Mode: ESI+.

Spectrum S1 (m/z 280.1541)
strong (>30%): 280.1533 [C15H22NO4+ (precursor)]
medium (5-30%): 120.0809 [C8H10N+]
weak (<5%): 262.1064 262.1431 182.1174 [C10H16NO2+ (loss of C5H6O2)] 86.0969 [C5H12N+] 262.0708 234.1483 [C14H20NO2+ (loss of CH2O2)] 262.1275 234.1119
Assignment: The ion is C15H22NO4+. (p = 1.00). tR 84 s.

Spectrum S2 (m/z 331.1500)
strong (>30%): 331.1494 [C14H23N2O7+ (precursor)]
medium (5-30%): 316.1262 [C13H20N2O7+•] 256.1051 [C11H16N2O5+•] 257.1129 [C11H17N2O5+ (loss of C3H6O2)]
weak (<5%): 285.1079 [C12H17N2O6+ (loss of C2H6O)] 209.0919 [C10H13N2O3+] 295.1288 [C14H19N2O5+ (loss of 2 H2O)] 284.0998 313.1392 [C14H21N2O6+ (loss of H2O)] 129.1023 [C6H13N2O+]
Assignment: Ion C14H23N2O7+, likely [M+H]+ of C14H22N2O7; structure open. (p = 0.98). tR 58 s.

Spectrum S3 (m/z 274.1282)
strong (>30%): 274.1280 [C12H20NO6+ (precursor)]
medium (5-30%): 228.1228 [C11H18NO4+ (loss of CH2O2)] 200.0916 [C9H14NO4+ (loss of C3H6O2)]
weak (<5%): 238.1070 [C12H16NO4+ (loss of 2 H2O)] 179.0701 [C10H11O3+ (loss of C2H9NO3)] 151.0753 [C9H11O2+] 197.0807 [C10H13O4+ (loss of C2H7NO2)] 152.0705 [C8H10NO2+] 182.0810 [C9H12NO3+ (loss of C3H8O3)] 109.0651 [C7H9O+]
Assignment: The ion is C12H20NO6+. (p = 1.00). tR 89 s.

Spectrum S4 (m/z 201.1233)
strong (>30%): 201.1231 [C9H17N2O3+ (precursor)]
medium (5-30%): 186.0997 98.9845 86.0969 [C5H12N+] 70.0658 [C4H8N+] 72.0814 [C4H10N+] 103.0392 [C4H7O3+ (loss of C5H10N2)] 93.0702 [C7H9+] 139.0389 140.9945
Assignment: The ion is C9H17N2O3+. (p = 0.97). tR 38 s.

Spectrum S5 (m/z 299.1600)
strong (>30%): 299.1594 [C14H23N2O5+ (precursor)]
medium (5-30%): 252.1101 [C12H16N2O4+•] 225.1230 [C11H17N2O3+ (loss of C3H6O2)] 284.1362 [C13H20N2O5+•] 253.1178 [C12H17N2O4+ (loss of C2H6O)] 239.1388 [C12H19N2O3+ (loss of C2H4O2)] 224.1153 [C11H16N2O3+•]
weak (<5%): 281.1125 281.1475 231.1127 [C13H15N2O2+ (loss of CH8O3)]
Assignment: Ion C14H23N2O5+, likely [M+H]+ of C14H22N2O5; structure open. (p = 0.96). tR 71 s.

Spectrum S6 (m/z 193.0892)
strong (>30%): 131.0703 [C6H11O3+ (loss of C2H6S)]
medium (5-30%): 103.0393 [C4H7O3+ (loss of C4H10S)] 57.0343 [C3H5O+] 71.0498 [C4H7O+] 113.0599 [C6H9O2+ (loss of C2H8OS)]
weak (<5%): 193.0879 [C8H17O3S+ (precursor)] 99.0444 [C5H7O2+ (loss of C3H10OS)] 61.0291 [C2H5O2+] 65.0392 131.0072
Assignment: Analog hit: a known compound | C[S+](C)CCC(O)CC(=O)[O-] | [M+H]+ | delta +14.0157 | +CH2. Likely C8H16O3S, observed as [M+H]+. Reads as one more CH2 (methylated form or homolog). The link is tentative. tR 39 s.

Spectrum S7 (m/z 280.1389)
strong (>30%): 248.1125 [C10H18NO6+ (loss of CH4O)] 280.1386 [C11H22NO7+ (precursor)] 230.1021 [C10H16NO5+ (loss of CH6O2)] 262.1288 [C11H20NO6+ (loss of H2O)]
medium (5-30%): 126.0550 [C6H8NO2+] 212.0913 [C10H14NO4+ (loss of CH8O3)] 170.0809 [C8H12NO3+] 128.0706 [C6H10NO2+] 74.0606 [C3H8NO+] 144.0655 [C6H10NO3+]
Assignment: Ion C11H22NO7+, likely [M+H]+ of C11H21NO7; structure open. (p = 0.94). tR 57 s.

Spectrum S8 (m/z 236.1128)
strong (>30%): 116.0708 [C5H10NO2+] 218.1021 [C9H16NO5+ (loss of H2O)] 176.0916 [C7H14NO4+ (loss of C2H4O2)] 126.0550 [C6H8NO2+] 98.0604 [C5H8NO+] 88.0398 [C3H6NO2+] 138.0549 [C7H8NO2+ (loss of C2H10O4)] 158.0811 [C7H12NO3+ (loss of C2H6O3)] 118.0501 [C4H8NO3+] 84.0449 [C4H6NO+]
Assignment: Ion C9H18NO6+, likely [M+H]+ of C9H17NO6; structure open. (p = 0.94). tR 62 s.

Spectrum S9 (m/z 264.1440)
strong (>30%): 232.1177 [C10H18NO5+ (loss of CH4O)] 111.0443 [C6H7O2+] 128.0706 [C6H10NO2+] 214.1071 [C10H16NO4+ (loss of CH6O2)] 104.0709 [C4H10NO2+] 126.0550 [C6H8NO2+] 246.1120 144.0653 [C6H10NO3+] 83.0496 [C5H7O+] 146.0810 [C6H12NO3+]
Assignment: Ion C11H22NO6+, likely [M+H]+ of C11H21NO6; structure open. (p = 0.94). tR 75 s.

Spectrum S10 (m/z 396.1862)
strong (>30%): 138.0548 [C7H8NO2+] 168.0654 [C8H10NO3+] 218.1021 [C9H16NO5+] 126.0550 [C6H8NO2+]
medium (5-30%): 84.0448 [C4H6NO+] 200.0914 [C9H14NO4+] 204.1228 [C9H18NO4+] 98.0605 [C5H8NO+] 170.0810 [C8H12NO3+] 111.0444 [C6H7O2+]
Assignment: Ion C16H30NO10+, likely [M+H]+ of C16H29NO10; structure open. (p = 0.94). tR 81 s.

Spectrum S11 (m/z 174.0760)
strong (>30%): 114.0551 [C5H8NO2+ (loss of C2H4O2)] 156.0654 [C7H10NO3+ (loss of H2O)] 102.0553 [C4H8NO2+ (loss of C3H4O2)] 97.0288 [C5H5O2+ (loss of C2H7NO2)] 174.0759 [C7H12NO4+ (precursor)]
medium (5-30%): 74.0606 [C3H8NO+] 84.0449 [C4H6NO+ (loss of C3H6O3)] 101.0600 [C5H9O2+ (loss of C2H3NO2)] 132.0655 [C5H10NO3+ (loss of C2H2O)] 98.0604 [C5H8NO+ (loss of C2H4O3)]
Assignment: The ion is C7H12NO4+. (p = 1.00). tR 68 s.

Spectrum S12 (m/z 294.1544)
strong (>30%): 262.1283 [C11H20NO6+ (loss of CH4O)] 294.1540 [C12H24NO7+ (precursor)] 244.1178 [C11H18NO5+ (loss of CH6O2)]
medium (5-30%): 138.0549 [C7H8NO2+] 120.0810 [C8H10N+] 144.0654 [C6H10NO3+] 147.0762 201.0658 126.0551 [C6H8NO2+] 276.1437 [C12H22NO6+ (loss of H2O)]
Assignment: Ion C12H24NO7+, likely [M+H]+ of C12H23NO7; structure open. (p = 0.90). tR 71 s.

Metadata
Source given for the study: environmental samples
Preparation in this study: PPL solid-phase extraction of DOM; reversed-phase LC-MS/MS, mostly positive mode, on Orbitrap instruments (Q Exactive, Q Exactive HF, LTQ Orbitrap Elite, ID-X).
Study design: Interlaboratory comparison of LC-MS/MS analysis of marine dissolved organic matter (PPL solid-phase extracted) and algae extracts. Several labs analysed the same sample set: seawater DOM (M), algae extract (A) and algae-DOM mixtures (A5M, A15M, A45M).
Material: marine dissolved organic matter, PPL extract
Extract: PPL solid-phase extraction
Method: laboratory 9
Title: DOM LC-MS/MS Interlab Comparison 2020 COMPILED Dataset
